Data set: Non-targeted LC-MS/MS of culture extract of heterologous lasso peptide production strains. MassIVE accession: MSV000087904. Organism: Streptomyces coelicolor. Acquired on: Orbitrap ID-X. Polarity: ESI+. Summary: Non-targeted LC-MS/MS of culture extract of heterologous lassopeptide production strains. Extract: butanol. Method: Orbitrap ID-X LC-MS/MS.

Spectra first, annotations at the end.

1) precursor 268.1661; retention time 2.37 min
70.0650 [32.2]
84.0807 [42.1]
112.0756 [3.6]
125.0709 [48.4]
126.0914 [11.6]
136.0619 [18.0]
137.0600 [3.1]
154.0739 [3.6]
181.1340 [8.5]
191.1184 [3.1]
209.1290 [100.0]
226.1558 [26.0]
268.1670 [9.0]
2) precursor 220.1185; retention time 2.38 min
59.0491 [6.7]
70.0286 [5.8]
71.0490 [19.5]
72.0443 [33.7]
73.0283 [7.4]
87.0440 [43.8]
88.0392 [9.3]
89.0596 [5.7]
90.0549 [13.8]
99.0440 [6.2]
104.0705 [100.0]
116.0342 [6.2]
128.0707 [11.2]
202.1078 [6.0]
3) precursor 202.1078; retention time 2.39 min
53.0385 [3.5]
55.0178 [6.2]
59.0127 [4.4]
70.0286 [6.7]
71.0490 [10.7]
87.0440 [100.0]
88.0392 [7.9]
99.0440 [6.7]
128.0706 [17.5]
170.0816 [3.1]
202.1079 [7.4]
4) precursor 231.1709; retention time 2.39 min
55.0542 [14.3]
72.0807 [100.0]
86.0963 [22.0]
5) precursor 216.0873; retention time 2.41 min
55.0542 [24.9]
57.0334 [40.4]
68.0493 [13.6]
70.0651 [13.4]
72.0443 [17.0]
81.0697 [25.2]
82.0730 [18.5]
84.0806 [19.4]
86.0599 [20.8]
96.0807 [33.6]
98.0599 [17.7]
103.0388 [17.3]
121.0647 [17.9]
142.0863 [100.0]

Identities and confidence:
1 (268.1661): Tentative composition C13H22N3O3+. Class: Carboxylic acids and derivatives.
Peak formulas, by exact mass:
268.1670 = C13H22N3O3+ precursor
209.1290 = C11H17N2O2+ loss of C2H5NO
181.1340 = C10H17N2O+ loss of C3H5NO2
126.0914 = C7H12NO+
125.0709 = C6H9N2O+
84.0807 = C5H10N+
70.0650 = C4H8N+
2 (220.1185): Likely formula C9H17NO5 ([M+H]+, ion C9H18NO5+).
Peak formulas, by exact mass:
202.1078 = C9H16NO4+ loss of H2O
128.0707 = C6H10NO2+ loss of C3H8O3
116.0342 = C4H6NO3+
104.0705 = C4H10NO2+
99.0440 = C5H7O2+
90.0549 = C3H8NO2+
89.0596 = C4H9O2+
88.0392 = C3H6NO2+
87.0440 = C4H7O2+
73.0283 = C3H5O2+
72.0443 = C3H6NO+
71.0490 = C4H7O+
70.0286 = C3H4NO+
59.0491 = C3H7O+
3 (202.1078): Ion formula C9H16NO4+; adduct and structure open.
Peak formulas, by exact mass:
202.1079 = C9H16NO4+ precursor
128.0706 = C6H10NO2+ loss of C3H6O2
99.0440 = C5H7O2+
88.0392 = C3H6NO2+
87.0440 = C4H7O2+
71.0490 = C4H7O+
70.0286 = C3H4NO+
59.0127 = C2H3O2+
55.0178 = C3H3O+
4 (231.1709): Likely formula C11H22N2O3 ([M+H]+, ion C11H23N2O3+). Class: Carboxylic acids and derivatives.
Peak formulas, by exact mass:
86.0963 = C5H12N+
72.0807 = C4H10N+
55.0542 = C4H7+
Candidates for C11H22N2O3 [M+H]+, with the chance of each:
Valylleucine, CC(C)CC(NC(=O)C(N)C(C)C)C(=O)O 0.08
ValylIsoleucine, CCC(C)C(NC(=O)C(N)C(C)C)C(=O)O 0.05
none of these 0.87
5 (216.0873): Tentative composition C9H14NO5+.
Peak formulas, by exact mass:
142.0863 = C7H12NO2+ loss of C2H2O3
121.0647 = C8H9O+ loss of CH5NO4
103.0388 = C4H7O3+
98.0599 = C5H8NO+
96.0807 = C6H10N+
86.0599 = C4H8NO+
84.0806 = C5H10N+
81.0697 = C6H9+
72.0443 = C3H6NO+
70.0651 = C4H8N+
68.0493 = C4H6N+
57.0334 = C3H5O+
55.0542 = C4H7+
